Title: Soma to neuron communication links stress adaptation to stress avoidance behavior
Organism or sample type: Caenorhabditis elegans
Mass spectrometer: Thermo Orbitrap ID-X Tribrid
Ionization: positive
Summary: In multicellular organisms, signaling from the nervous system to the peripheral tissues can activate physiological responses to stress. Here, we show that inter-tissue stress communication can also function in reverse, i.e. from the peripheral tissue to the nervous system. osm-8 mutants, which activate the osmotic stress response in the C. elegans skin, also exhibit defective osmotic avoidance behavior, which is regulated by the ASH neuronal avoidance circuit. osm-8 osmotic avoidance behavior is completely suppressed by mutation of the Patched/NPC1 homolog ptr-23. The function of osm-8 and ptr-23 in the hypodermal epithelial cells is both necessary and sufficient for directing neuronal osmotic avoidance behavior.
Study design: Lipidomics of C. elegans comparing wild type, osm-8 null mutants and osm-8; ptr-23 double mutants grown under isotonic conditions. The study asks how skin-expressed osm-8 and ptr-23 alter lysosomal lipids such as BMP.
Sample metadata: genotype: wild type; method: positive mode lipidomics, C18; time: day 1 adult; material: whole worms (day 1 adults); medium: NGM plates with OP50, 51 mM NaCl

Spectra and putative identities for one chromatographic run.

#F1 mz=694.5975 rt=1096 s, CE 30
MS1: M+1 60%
(81.070, 15) C6H9+
(83.086, 15) C6H11+
(85.065, 34) C5H9O+
(95.085, 23) C7H11+
(97.101, 19) C7H13+
(109.101, 16) C8H13+
(121.101, 13) C9H13+
(135.117, 18) C10H15+
(251.236, 14) C17H31O+
(395.316, 66)
(407.318, 10)
(409.330, 100) C25H45O4+
(423.348, 73)
(575.503, 81) C37H67O4+
Interpretation: The ion is C42H80NO6+. Likely class: Glycerolipids. Confidence 0.96.

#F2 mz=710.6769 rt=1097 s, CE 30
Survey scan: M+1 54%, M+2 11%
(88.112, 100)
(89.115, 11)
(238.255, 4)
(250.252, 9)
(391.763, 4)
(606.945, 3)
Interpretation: Unknown.

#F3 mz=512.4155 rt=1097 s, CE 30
(59.060, 28)
(88.111, 23)
(89.059, 89) C4H9O2+
(91.949, 18)
(123.156, 19)
(133.086, 100) C6H13O3+
(177.114, 16) C11H15NO+•
(256.264, 22) C16H34NO+
(327.197, 20)
Interpretation: The ion is C26H58NO8+. Likely class: Organooxygen compounds. Confidence 0.99.

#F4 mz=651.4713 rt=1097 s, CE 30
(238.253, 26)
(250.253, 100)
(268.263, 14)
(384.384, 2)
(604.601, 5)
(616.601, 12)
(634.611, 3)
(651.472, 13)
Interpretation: Unassigned.

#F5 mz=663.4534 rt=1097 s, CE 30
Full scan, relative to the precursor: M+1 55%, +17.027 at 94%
(346.317, 3)
(383.143, 5)
(439.205, 26)
(495.265, 100) C30H40O4P+
(496.268, 5)
(502.323, 4)
(551.328, 49) C34H48O4P+
(551.797, 3)
(552.339, 4)
(607.389, 23) C38H56O4P+ (C4H8 lost)
Interpretation: C42H63O4P, seen as [M+H]+. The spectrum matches Tris(2,4-di-tert-butylphenyl)phosphate, c1cc(OP(=O)(Oc2ccc(C(C)(C)C)cc2C(C)(C)C)Oc2ccc(C(C)(C)C)cc2C(C)(C)C)c(C(C)(C)C)cc1C(C)(C)C (MSI level 2). Class: Organic acids and derivatives > Organic phosphoric acids and derivatives.

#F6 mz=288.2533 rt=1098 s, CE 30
(88.075, 52) C4H10NO+
(106.086, 100) C4H12NO2+
(181.005, 12)
(227.201, 25) C14H27O2+ (C2H7NO lost)
(288.254, 17) C16H34NO3+ (precursor)
Interpretation: Lauryl diethanolamide, CCCCCCCCCCCC(=O)N(CCO)CCO or a close isomer (C16H33NO3, [M+H]+). Likely class: Fatty Acyls. Confidence 0.99.
Chance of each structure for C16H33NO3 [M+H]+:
0.16 Lauryl diethanolamide, CCCCCCCCCCCC(=O)N(CCO)CCO
0.84 none of these

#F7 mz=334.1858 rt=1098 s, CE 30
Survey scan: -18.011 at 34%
(69.070, 81) C5H9+
(97.065, 98) C6H9O+
(99.044, 65) C5H7O2+
(101.059, 100) C5H9O2+
(113.059, 86) C6H9O2+
Interpretation: The ion is C15H28NO7+. Confidence 0.96.

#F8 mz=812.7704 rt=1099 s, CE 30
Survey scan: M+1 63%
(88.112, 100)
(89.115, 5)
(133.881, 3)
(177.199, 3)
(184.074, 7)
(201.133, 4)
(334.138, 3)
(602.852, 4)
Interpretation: No confident match or formula.
